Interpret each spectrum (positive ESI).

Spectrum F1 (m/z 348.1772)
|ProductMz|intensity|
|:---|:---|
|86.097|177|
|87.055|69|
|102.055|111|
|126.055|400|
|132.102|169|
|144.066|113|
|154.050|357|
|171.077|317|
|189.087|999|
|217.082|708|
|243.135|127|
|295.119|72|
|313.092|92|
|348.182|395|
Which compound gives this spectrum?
Likely formula C14H25N3O7 ([M+H]+, ion C14H26N3O7+). Retention time: 144 s.
Peak formulas, by exact mass: m/z 86.097 C5H12N+ | m/z 87.055 C3H7N2O+ | m/z 102.055 C4H8NO2+ | m/z 126.055 C6H8NO2+ | m/z 132.102 C6H14NO2+ | m/z 144.066 C6H10NO3+ | m/z 154.050 C7H8NO3+ | m/z 171.077 C7H11N2O3+ | m/z 189.087 C7H13N2O4+ | m/z 217.082 C8H13N2O5+ | m/z 243.135 C11H19N2O4+

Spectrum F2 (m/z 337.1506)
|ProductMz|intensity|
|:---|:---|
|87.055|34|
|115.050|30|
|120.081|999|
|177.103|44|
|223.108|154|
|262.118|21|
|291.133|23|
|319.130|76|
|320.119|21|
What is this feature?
Likely formula C15H20N4O5 ([M+H]+, ion C15H21N4O5+). Retention time: 149 s.
Possible structures for C15H20N4O5 [M+H]+ (probability): 0.22 NCC(=O)NCC(=O)NCC(=O)NC(Cc1ccccc1)C(=O)O (in silico) | 0.78 not listed
Peak formulas, by exact mass: m/z 120.081 C8H10N+ | m/z 177.103 C10H13N2O+ | m/z 223.108 C11H15N2O3+

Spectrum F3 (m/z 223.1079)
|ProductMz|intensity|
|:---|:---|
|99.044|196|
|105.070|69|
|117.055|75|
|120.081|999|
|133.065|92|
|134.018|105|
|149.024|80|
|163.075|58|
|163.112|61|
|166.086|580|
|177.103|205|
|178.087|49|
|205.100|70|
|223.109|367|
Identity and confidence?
Ion formula C11H15N2O3+; adduct and structure open. May be an in-source fragment of F2. Retention time: 151 s.
Peak formulas, by exact mass: m/z 99.044 C5H7O2+ | m/z 105.070 C8H9+ | m/z 117.055 C5H9O3+ | m/z 120.081 C8H10N+ | m/z 133.065 C9H9O+ (C2H6N2O2 lost) | m/z 149.024 C8H5O3+ (C3H10N2 lost) | m/z 163.075 C10H11O2+ (CH4N2O lost) | m/z 166.086 C9H12NO2+ (C2H3NO lost) | m/z 177.103 C10H13N2O+ (CH2O2 lost) | m/z 178.087 C10H12NO2+ (CH3NO lost) | m/z 223.109 C11H15N2O3+ (precursor)

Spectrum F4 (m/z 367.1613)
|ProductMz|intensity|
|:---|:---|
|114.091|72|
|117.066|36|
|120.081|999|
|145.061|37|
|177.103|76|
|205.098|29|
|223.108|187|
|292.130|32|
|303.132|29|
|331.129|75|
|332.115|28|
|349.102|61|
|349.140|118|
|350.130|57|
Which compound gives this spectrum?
Likely formula C16H22N4O6 ([M+H]+, ion C16H23N4O6+). Likely class: Polypeptides. Retention time: 153 s.
Possible structures for C16H22N4O6 [M+H]+ (probability): 0.08 NCC(=O)NC(CO)C(=O)NC(Cc1ccccc1)C(=O)NCC(=O)O (in silico) | 0.03 NC(CO)C(=O)NCC(=O)NC(Cc1ccccc1)C(=O)NCC(=O)O (in silico) | 0.89 not listed
Peak formulas, by exact mass: m/z 114.091 C6H12NO+ | m/z 120.081 C8H10N+ | m/z 177.103 C10H13N2O+ | m/z 223.108 C11H15N2O3+

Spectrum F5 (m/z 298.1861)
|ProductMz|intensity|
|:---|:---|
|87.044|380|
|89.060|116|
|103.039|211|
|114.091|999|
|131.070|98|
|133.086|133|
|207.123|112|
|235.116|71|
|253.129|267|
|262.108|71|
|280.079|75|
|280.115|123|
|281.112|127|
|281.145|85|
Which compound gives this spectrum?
Ion formula C12H28NO7+; adduct and structure open. Retention time: 155 s.
Peak formulas, by exact mass: m/z 87.044 C4H7O2+ | m/z 89.060 C4H9O2+ | m/z 103.039 C4H7O3+ | m/z 131.070 C6H11O3+ | m/z 133.086 C6H13O3+ | m/z 207.123 C9H19O5+ (C3H9NO2 lost) | m/z 253.129 C10H21O7+ (C2H7N lost)

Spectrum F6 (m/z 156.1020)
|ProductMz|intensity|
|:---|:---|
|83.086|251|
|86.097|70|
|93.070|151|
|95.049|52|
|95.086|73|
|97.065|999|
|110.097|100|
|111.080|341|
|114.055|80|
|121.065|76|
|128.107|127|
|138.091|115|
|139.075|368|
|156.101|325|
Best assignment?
Ion formula C8H14NO2+; adduct and structure open. Retention time: 180 s.
Peak formulas, by exact mass: m/z 83.086 C6H11+ (C2H3NO2 lost) | m/z 86.097 C5H12N+ (C3H2O2 lost) | m/z 93.070 C7H9+ (CH5NO2 lost) | m/z 95.049 C6H7O+ (C2H7NO lost) | m/z 95.086 C7H11+ (CH3NO2 lost) | m/z 97.065 C6H9O+ (C2H5NO lost) | m/z 110.097 C7H12N+ (CH2O2 lost) | m/z 111.080 C7H11O+ (CH3NO lost) | m/z 114.055 C5H8NO2+ (C3H6 lost) | m/z 121.065 C8H9O+ (H2O + NH3 lost) | m/z 128.107 C7H14NO+ (CO lost) | m/z 138.091 C8H12NO+ (H2O lost) | m/z 139.075 C8H11O2+ (NH3 lost) | m/z 156.101 C8H14NO2+ (precursor)

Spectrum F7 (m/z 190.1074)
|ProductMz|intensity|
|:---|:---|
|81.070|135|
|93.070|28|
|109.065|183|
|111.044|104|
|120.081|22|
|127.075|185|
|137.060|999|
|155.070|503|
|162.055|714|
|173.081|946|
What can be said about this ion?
Likely formula C8H12O4 ([M+NH4]+, ion C8H16NO4+). Retention time: 182 s.
Peak formulas, by exact mass: m/z 81.070 C6H9+ | m/z 109.065 C7H9O+ (CH7NO3 lost) | m/z 111.044 C6H7O2+ (C2H9NO2 lost) | m/z 127.075 C7H11O2+ (CH5NO2 lost) | m/z 137.060 C8H9O2+ (2 H2O + NH3 lost) | m/z 155.070 C8H11O3+ (H2O + NH3 lost) | m/z 173.081 C8H13O4+ (NH3 lost)

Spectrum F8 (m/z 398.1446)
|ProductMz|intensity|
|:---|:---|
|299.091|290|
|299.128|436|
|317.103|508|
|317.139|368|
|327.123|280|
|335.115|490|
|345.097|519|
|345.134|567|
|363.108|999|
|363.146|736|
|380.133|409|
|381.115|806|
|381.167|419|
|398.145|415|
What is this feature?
Ion formula C18H24NO9+; adduct and structure open. Retention time: 187 s.
Peak formulas, by exact mass: m/z 299.091 C17H15O5+ (CH9NO4 lost) | m/z 317.103 C17H17O6+ (CH7NO3 lost) | m/z 345.097 C18H17O7+ (2 H2O + NH3 lost) | m/z 363.108 C18H19O8+ (H2O + NH3 lost) | m/z 380.133 C18H22NO8+ (H2O lost) | m/z 398.145 C18H24NO9+ (precursor)

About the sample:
Source given for the study: environmental samples
Acquired on: Q Exactive
Study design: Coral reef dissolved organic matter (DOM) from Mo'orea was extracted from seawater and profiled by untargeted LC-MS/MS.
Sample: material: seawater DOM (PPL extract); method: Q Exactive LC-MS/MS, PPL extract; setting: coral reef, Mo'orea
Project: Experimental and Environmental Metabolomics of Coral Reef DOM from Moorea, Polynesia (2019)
